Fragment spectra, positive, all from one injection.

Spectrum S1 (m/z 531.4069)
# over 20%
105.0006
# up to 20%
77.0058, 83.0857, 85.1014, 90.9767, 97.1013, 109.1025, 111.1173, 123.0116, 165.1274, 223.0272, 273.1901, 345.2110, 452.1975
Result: Ion C30H59O5S+, likely [M+H]+ of C30H58O5S; structure open. Elutes at 10.7 min.
Annotated peaks: 345.2110 = C18H33O4S+ (loss of C12H26O) | 111.1173 = C8H15+ | 105.0006 = C3H5O2S+ | 97.1013 = C7H13+ | 85.1014 = C6H13+ | 83.0857 = C6H11+ | 77.0058 = C2H5OS+
Candidates for C30H58O5S [M+H]+, with the chance of each: Didodecyl 3,3'-sulphinylbispropionate, CCCCCCCCCCCCOC(=O)CC[S+]([O-])CCC(=O)OCCCCCCCCCCCC 44% | CCCCCCCCCCCCOC(=O)CCSCCC(=O)OCCCCCCC(O)CCCCC 4% | CCCCCCCCCCCCOC(=O)CCSCC(O)C(=O)OCCCCCCCCCCCC 3% | CCCCCCCCCCCCOC(=O)CCSCCC(=O)OCCCCCCCCCCCCO (in silico) 3% | other 46%

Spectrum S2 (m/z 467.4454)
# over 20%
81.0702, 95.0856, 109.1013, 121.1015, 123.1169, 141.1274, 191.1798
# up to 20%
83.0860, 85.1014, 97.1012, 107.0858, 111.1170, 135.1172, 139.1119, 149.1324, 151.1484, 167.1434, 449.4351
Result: The ion is C30H59O3+. Elutes at 10.8 min.
Annotated peaks: 449.4351 = C30H57O2+ (loss of H2O) | 191.1798 = C14H23+ | 167.1434 = C11H19O+ | 151.1484 = C11H19+ | 149.1324 = C11H17+ | 141.1274 = C9H17O+ | 139.1119 = C9H15O+ | 135.1172 = C10H15+ | 123.1169 = C9H15+ | 121.1015 = C9H13+ | 111.1170 = C8H15+ | 109.1013 = C8H13+ | 107.0858 = C8H11+ | 97.1012 = C7H13+ | 95.0856 = C7H11+ | 85.1014 = C6H13+ | 83.0860 = C6H11+ | 81.0702 = C6H9+

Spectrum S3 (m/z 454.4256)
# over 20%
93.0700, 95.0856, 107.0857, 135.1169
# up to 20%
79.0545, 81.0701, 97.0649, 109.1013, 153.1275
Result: Tentative composition C28H56NO3+. Elutes at 10.8 min.
Annotated peaks: 153.1275 = C10H17O+ | 135.1169 = C10H15+ | 107.0857 = C8H11+ | 95.0856 = C7H11+ | 93.0700 = C7H9+ | 79.0545 = C6H7+

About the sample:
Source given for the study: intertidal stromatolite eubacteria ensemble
Mass spectrometer: Q Exactive
Preparation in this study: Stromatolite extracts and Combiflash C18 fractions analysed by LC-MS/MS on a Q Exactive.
Setting: intertidal pool
Dataset: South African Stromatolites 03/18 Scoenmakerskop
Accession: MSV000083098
